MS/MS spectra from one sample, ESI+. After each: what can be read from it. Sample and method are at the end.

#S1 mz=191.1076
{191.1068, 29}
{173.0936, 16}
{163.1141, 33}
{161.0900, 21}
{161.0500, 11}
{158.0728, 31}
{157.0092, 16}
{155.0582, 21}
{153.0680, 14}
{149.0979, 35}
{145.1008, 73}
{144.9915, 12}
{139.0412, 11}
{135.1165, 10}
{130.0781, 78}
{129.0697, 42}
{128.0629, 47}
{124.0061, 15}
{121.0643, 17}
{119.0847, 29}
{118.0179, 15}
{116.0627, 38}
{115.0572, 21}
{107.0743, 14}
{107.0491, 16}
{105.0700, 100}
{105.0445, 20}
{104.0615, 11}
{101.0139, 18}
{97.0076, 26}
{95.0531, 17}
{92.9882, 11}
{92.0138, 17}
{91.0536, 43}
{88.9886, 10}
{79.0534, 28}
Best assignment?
The ion is C12H15O2+. Estimated probability 0.99. RT = 2.0 min.
Possible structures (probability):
Ligustilide, CCCC=C1OC(=O)C2=C1CCC=C2 as [M+H]+ 47%
CCC=Cc1oc(O)c2c1CCC=C2 as [M+H]+ 6%
Narchinol B, CC1CC(O)C=C2C(=O)C=CC(O)C21C as [M+H-H2O]+ 4%
something else 43%

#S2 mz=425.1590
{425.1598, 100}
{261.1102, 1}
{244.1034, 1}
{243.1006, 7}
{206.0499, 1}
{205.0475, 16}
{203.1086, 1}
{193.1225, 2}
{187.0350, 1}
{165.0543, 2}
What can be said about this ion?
Ion C22H26NaO7+, likely [M+Na]+ of C22H26O7; structure open. Likely class: Azaphilones. Estimated probability 0.97. RT = 3.2 min.
Possible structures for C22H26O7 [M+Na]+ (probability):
Comazaphilone A, CCCC1=CC2=C(CO1)C(=O)C(C)(OC(=O)c1c(C)cc(O)cc1OC)C(O)C2 6%
CCCC1=CC2=C(CO1)C(=O)C(C)(OC(=O)c1c(C)cc(OC)cc1O)C(O)C2 5%
something else 89%

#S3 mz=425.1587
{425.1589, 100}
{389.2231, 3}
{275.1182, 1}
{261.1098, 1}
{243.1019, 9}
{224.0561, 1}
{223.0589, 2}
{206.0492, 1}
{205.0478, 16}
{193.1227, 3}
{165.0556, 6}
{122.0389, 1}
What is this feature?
Ion C22H26NaO7+, likely [M+Na]+ of C22H26O7; structure open. Estimated probability 0.96. RT = 3.3 min.
Possible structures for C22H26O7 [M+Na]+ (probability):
Comazaphilone A, CCCC1=CC2=C(CO1)C(=O)C(C)(OC(=O)c1c(C)cc(O)cc1OC)C(O)C2 6%
CCCC1=CC2=C(CO1)C(=O)C(C)(OC(=O)c1c(C)cc(OC)cc1O)C(O)C2 5%
something else 89%

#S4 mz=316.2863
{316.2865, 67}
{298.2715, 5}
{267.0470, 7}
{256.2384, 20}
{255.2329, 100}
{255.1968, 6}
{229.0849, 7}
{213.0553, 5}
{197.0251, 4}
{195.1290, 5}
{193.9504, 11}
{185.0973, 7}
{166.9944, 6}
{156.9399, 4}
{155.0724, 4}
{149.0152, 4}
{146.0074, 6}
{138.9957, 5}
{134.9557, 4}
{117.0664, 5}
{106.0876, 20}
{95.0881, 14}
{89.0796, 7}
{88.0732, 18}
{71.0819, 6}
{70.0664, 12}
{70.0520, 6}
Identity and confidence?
Ion C18H38NO3+, likely [M+H]+ of C18H37NO3; structure open. Estimated probability 0.93. RT = 3.6 min.
Possible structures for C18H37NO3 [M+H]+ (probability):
N,N-bis(2-hydroxyethyl)tetradecanamide, CCCCCCCCCCCCCC(=O)N(CCO)CCO 48%
something else 52%

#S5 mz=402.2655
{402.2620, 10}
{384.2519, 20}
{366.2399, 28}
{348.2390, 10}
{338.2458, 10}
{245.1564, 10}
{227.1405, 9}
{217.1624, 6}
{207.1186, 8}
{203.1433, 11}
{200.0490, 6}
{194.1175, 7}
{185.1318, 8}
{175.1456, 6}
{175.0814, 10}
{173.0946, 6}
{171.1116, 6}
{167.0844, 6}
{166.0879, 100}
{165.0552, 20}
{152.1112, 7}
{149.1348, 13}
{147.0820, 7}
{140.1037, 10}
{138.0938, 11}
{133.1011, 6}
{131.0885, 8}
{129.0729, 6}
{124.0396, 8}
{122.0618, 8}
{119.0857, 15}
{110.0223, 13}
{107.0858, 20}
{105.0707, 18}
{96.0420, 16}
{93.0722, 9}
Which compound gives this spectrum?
The ion is C24H36NO4+. Estimated probability 0.95. RT = 3.8 min.
Possible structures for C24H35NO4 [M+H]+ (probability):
Aspochalasin D, CC1=CC2C=C(C)C(C)C3C(CC(C)C)N=C(O)C23C(=O)C=CC(O)C(O)CC1 18%
Aspochalasin M, CC1=CC2C=C(C)C(C)C3C(CC(C)C)NC(=O)C23C(=O)CCC(O)C(=O)CC1 11%
Aspergillin PZ, CC1=CC2C3C(CC(=O)C24C(=O)NC(CC(C)C)C4C1C)C1OC3(C)CCC1O 5%
Aspochalasin P, CC1=CC2C=C(C)C(C)C3C(CC(C)C)NC(=O)C23C(=O)CCC(=O)C(O)CC1 4%
Aspochalasin S, CC1=CC2C=C(C)C(C)C3C(CC(C)C)NC(=O)C23C(=O)CC(O)C(=O)CCC1 4%
something else 58%

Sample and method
Mass spectrometer: Maxis II HD Bruker q-TOF
Preparation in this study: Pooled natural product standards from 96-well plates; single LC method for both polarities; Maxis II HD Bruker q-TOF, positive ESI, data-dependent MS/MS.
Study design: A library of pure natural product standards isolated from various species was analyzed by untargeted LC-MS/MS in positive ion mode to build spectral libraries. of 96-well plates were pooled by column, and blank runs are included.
Run type: standard
Study: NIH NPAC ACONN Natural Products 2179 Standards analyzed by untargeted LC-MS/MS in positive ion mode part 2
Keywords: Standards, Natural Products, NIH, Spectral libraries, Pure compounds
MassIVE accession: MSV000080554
